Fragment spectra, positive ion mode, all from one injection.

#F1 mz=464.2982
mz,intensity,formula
464.2985,100,C24H43NNaO6+ precursor
351.2141,16,C18H32NaO5+
446.2893,4,
333.2029,3,C18H30NaO4+
332.2201,2,C18H31NNaO3+
352.2166,2,
236.1618,1,C12H23NNaO2+
347.2158,1,
366.2281,1,C20H32NO5+ loss of C4H11NaO
251.1260,1,C12H20NaO4+
350.2314,1,C20H32NO4+
379.2456,1,C20H36NaO5+ loss of C4H7NO
348.2157,1,
447.2844,1,
Call: Likely formula C24H43NO6 ([M+Na]+, ion C24H43NNaO6+). Observed at 4.1 min. Collision energy 30.

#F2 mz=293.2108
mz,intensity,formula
275.2008,100,C18H27O2+ loss of H2O
293.2112,74,C18H29O3+ precursor
81.0699,36,C6H9+
107.0855,25,C8H11+
95.0856,24,C7H11+
133.1013,23,C10H13+
119.0856,23,C9H11+
147.1171,19,C11H15+
67.0543,19,C5H7+
121.1013,18,C9H13+
93.0699,18,C7H9+
109.1013,17,C8H13+
105.0698,17,C8H9+
109.0648,16,C7H9O+
Call: Ion formula C18H29O3+; adduct and structure open. Class: Fatty Acyls. Observed at 4.2 min. Collision energy 30.

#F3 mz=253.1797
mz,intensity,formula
235.1696,100,C15H23O2+ loss of H2O
109.0648,75,C7H9O+
81.0699,71,C6H9+
95.0855,52,C7H11+
121.1011,49,C9H13+
69.0699,47,C5H9+
107.0856,46,C8H11+
83.0855,39,C6H11+
93.0699,39,C7H9+
133.1012,37,C10H13+
119.0855,31,C9H11+
97.1011,29,C7H13+
109.1012,28,C8H13+
67.0543,26,C5H7+
Call: Ion formula C15H25O3+; adduct and structure open. Observed at 4.2 min. Collision energy 30.

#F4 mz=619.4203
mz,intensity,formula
425.3782,100,C30H49O+
231.2109,24,C17H27+
109.1012,23,C8H13+
426.3818,18,
229.1952,15,C17H25+
195.1744,14,C13H23O+
123.1169,12,C9H15+
127.1118,11,C8H15O+
95.0856,11,C7H11+
177.1639,10,C13H21+
121.1012,10,C9H13+
135.1170,10,C10H15+
175.1483,8,C13H19+
432.3111,7,
Call: Ion formula C36H59O8+; adduct and structure open. Observed at 4.1 min. Collision energy 30.

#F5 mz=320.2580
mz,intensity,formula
275.2007,100,C18H27O2+ loss of C2H7N
62.0600,54,C2H8NO+
60.0444,53,C2H6NO+
320.2585,31,C20H34NO2+ precursor
81.0699,21,C6H9+
133.1012,19,C10H13+
107.0855,19,C8H11+
121.1013,16,C9H13+
147.1170,16,C11H15+
205.1588,14,C14H21O+
95.0854,14,C7H11+
105.0700,13,C8H9+
93.0699,13,C7H9+
257.1904,13,C18H25O+ loss of C2H9NO
Call: NAE 18:4, C20H33NO2, [M+H]+; N-acylethanolamine by its class-specific fragments. The chain is known only by its carbons and double bonds. Observed at 4.1 min. Collision energy 30.

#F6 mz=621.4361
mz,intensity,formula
85.0284,100,C4H5O2+
440.3607,62,
439.3570,53,C30H47O2+
71.0492,53,C4H7O+
421.3471,33,
422.3501,32,
129.0546,32,C6H9O3+
458.3730,28,
457.3695,24,
175.1481,23,C13H19+
207.1745,21,C14H23O+
201.1640,21,C15H21+
189.1637,20,C14H21+
95.0854,20,C7H11+
Call: Likely formula C36H60O8 ([M+H]+, ion C36H61O8+). Class: Prenol lipids. Observed at 4.1 min. Collision energy 30.

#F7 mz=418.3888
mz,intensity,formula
418.3890,100,C24H52NO4+ precursor
356.3524,26,C22H46NO2+ loss of C2H6O2
312.3262,9,C20H42NO+
357.3559,3,
132.1020,1,C6H14NO2+
146.1176,1,C7H16NO2+
88.0757,1,C4H10NO+
400.3763,1,
313.3297,1,
70.0652,1,
Call: Ion formula C24H52NO4+; adduct and structure open. Observed at 4.2 min. Collision energy 30.

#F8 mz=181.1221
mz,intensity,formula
181.1223,100,C11H17O2+ precursor
163.1118,27,C11H15O+ loss of H2O
125.0598,23,C7H9O2+ loss of C4H8
135.1169,21,C10H15+ loss of CH2O2
93.0698,12,C7H9+ loss of C4H8O2
107.0855,11,C8H11+ loss of C3H6O2
67.0543,10,C5H7+
121.1011,10,C9H13+ loss of C2H4O2
145.1012,8,C11H13+ loss of 2 H2O
79.0543,8,C6H7+
83.0492,7,C5H7O+ loss of C6H10O
81.0699,7,C6H9+
97.0648,6,C6H9O+ loss of C5H8O
95.0855,6,C7H11+ loss of C4H6O2
Call: Ion formula C11H17O2+; adduct and structure open. Observed at 4.2 min. Collision energy 30.

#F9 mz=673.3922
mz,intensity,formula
673.3899,100,C36H58NaO10+ precursor
497.3602,29,C30H50NaO4+
316.2844,6,
498.3636,6,
217.0323,2,C6H10NaO7+
300.2900,2,
538.3977,2,
317.2873,2,
199.0215,1,C6H8NaO6+
318.2998,1,
74.9346,1,
282.2793,1,
609.2682,1,
280.2635,1,
Call: Likely formula C36H58O10 ([M+Na]+, ion C36H58NaO10+). Observed at 4.1 min. Collision energy 30.

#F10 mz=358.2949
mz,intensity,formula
358.2952,100,C20H40NO4+ precursor
60.0444,95,C2H6NO+
62.0600,82,C2H8NO+
322.2741,73,C20H36NO2+ loss of 2 H2O
340.2848,69,C20H38NO3+ loss of H2O
102.0549,37,C4H8NO2+
86.0599,22,C4H8NO+
298.2737,22,C18H36NO2+ loss of C2H4O2
280.2635,20,C18H34NO+ loss of C2H6O3
262.2532,19,C18H32N+ loss of C2H8O4
81.0698,17,C6H9+
95.0855,17,C7H11+
74.0600,12,C3H8NO+
109.1010,11,C8H13+
Call: Ion formula C20H40NO4+; adduct and structure open. Observed at 4.0 min. Collision energy 30.

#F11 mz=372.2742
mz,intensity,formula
81.0699,100,C6H9+
97.0648,81,C6H9O+
69.0701,78,C5H9+
95.0858,70,C7H11+
313.1779,67,
193.1225,65,C12H17O2+
121.1016,63,C9H13+
109.0650,60,C7H9O+
93.0700,60,C7H9+
109.1011,58,C8H13+
67.0543,53,C5H7+
107.0855,50,C8H11+
115.0753,50,C6H11O2+
133.1011,47,C10H13+
Call: Ion formula C20H38NO5+; adduct and structure open. Observed at 4.2 min. Collision energy 30.

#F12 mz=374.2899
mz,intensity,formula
155.1059,100,C9H15O2+
275.1997,89,C18H27O2+ loss of C2H13NO3
201.1474,88,
109.1008,88,C8H13+
81.0700,68,C6H9+
121.0648,64,C8H9O+
93.0699,62,C7H9+
107.0858,61,C8H11+
95.0857,51,C7H11+
173.1169,47,C9H17O3+
125.0962,42,C8H13O+
356.2188,40,
67.0543,38,C5H7+
315.1907,37,
Call: Ion formula C20H40NO5+; adduct and structure open. Observed at 4.1 min. Collision energy 30.

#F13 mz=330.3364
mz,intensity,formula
330.3363,100,C20H44NO2+ precursor
106.0861,4,
88.0756,4,
312.3260,4,C20H42NO+ loss of H2O
313.3291,2,
70.0651,2,
315.0501,2,
57.0699,1,C4H9+
102.0912,1,
316.0559,1,
71.0854,1,C5H11+
286.3122,1,
Call: Ion formula C20H44NO2+; adduct and structure open. Observed at 4.2 min. Collision energy 30.

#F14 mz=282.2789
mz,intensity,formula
282.2791,100,C18H36NO+ precursor
60.0444,15,C2H6NO+
81.0699,8,C6H9+
95.0855,7,C7H11+
121.1012,6,C9H13+
67.0543,6,C5H7+
69.0699,6,C5H9+
264.2685,5,C18H34N+ loss of H2O
83.0855,5,C6H11+
93.0698,5,C7H9+
135.1169,4,C10H15+
97.1011,4,C7H13+
109.1011,4,C8H13+
107.0855,4,C8H11+
Call: Ion formula C18H36NO+; adduct and structure open. Observed at 4.1 min. Collision energy 30.

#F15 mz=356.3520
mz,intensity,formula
356.3521,100,C22H46NO2+ precursor
338.3420,4,C22H44NO+ loss of H2O
88.0756,3,C4H10NO+
106.0862,3,C4H12NO2+
70.0651,1,C4H8N+
69.0699,1,C5H9+
102.0916,1,C5H12NO+
83.0854,1,C6H11+
Call: Ion formula C22H46NO2+; adduct and structure open. Observed at 4.2 min. Collision energy 30.

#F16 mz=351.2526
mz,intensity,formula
259.2058,100,C18H27O+ loss of C3H8O3
351.2523,96,C21H35O4+ precursor
147.1170,32,C11H15+
135.1169,32,C10H15+
291.1957,32,C18H27O3+ loss of C3H8O
133.1013,31,C10H13+
241.1954,27,C18H25+
121.1012,26,C9H13+
81.0699,26,C6H9+
93.0699,25,C7H9+
161.1326,25,C12H17+
119.0856,24,C9H11+
95.0856,23,C7H11+
107.0855,23,C8H11+
Call: Ion formula C21H35O4+; adduct and structure open. Observed at 4.3 min. Collision energy 30.

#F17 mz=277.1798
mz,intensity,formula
137.0597,100,C8H9O2+
121.1012,79,C9H13+
135.1169,78,C10H15+
93.0698,68,C7H9+
107.0855,55,C8H11+
81.0699,52,C6H9+
149.1325,45,C11H17+
95.0855,44,C7H11+
79.0543,32,C6H7+
259.2052,29,
67.0543,26,C5H7+
147.1170,25,C11H15+
69.0699,25,C5H9+
109.1012,24,C8H13+
Call: Ion formula C17H25O3+; adduct and structure open. Observed at 4.2 min. Collision energy 30.
Chance of each structure for C17H24O3 [M+H]+: shogaol, CCCCCC=CC(=O)CCc1ccc(O)c(OC)c1 31% | none of these 69%

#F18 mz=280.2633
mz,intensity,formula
280.2637,100,C18H34NO+ precursor
95.0854,16,C7H11+
81.0698,16,C6H9+
67.0542,12,C5H7+
109.1011,9,C8H13+
69.0699,7,C5H9+
250.2528,6,C17H32N+ loss of CH2O
83.0855,5,C6H11+
123.1168,5,C9H15+
55.0543,4,C4H7+
93.0698,4,C7H9+
262.2535,4,C18H32N+ loss of H2O
121.1010,4,C9H13+
79.0542,4,C6H7+
Call: Ion formula C18H34NO+; adduct and structure open. Observed at 4.1 min. Collision energy 30.

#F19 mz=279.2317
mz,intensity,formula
279.2317,100,C18H31O2+ precursor
95.0855,86,C7H11+
81.0699,86,C6H9+
67.0542,56,C5H7+
109.1011,53,C8H13+
123.1168,32,C9H15+
261.2212,31,C18H29O+ loss of H2O
121.1012,22,C9H13+
69.0699,22,C5H9+
107.0855,15,C8H11+
93.0698,15,C7H9+
83.0855,14,C6H11+
135.1169,13,C10H15+
137.1325,13,C10H17+
Call: Ion formula C18H31O2+; adduct and structure open. Class: Fatty Acyls. Observed at 4.1 min. Collision energy 30.

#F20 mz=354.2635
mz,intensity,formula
103.0753,100,C5H11O2+
256.2636,21,C16H34NO+ loss of C4H2O3
59.0492,18,C3H7O+
81.0699,14,C6H9+
335.2205,13,
95.0854,13,C7H11+
88.0757,11,
109.1011,10,C8H13+
87.0440,9,C4H7O2+
289.1804,9,
67.0542,8,C5H7+
55.0544,8,C4H7+
133.1011,8,C10H13+
121.1012,8,C9H13+
Call: Ion formula C20H36NO4+; adduct and structure open. Observed at 4.2 min. Collision energy 30.

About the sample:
Sample origin: Medicago sativa (alfalfa silage)
MS platform: Thermo Orbitrap Exploris 120
Sample: material: alfalfa silage; method: positive mode; treatment: no inoculation (water spray control); factor: No inoculation; chromatography: Reversed phase; Phenomenex Kinetex HILIC (50 x 2.1 mm, 2.6 μm); sample source: CK Silage
Title: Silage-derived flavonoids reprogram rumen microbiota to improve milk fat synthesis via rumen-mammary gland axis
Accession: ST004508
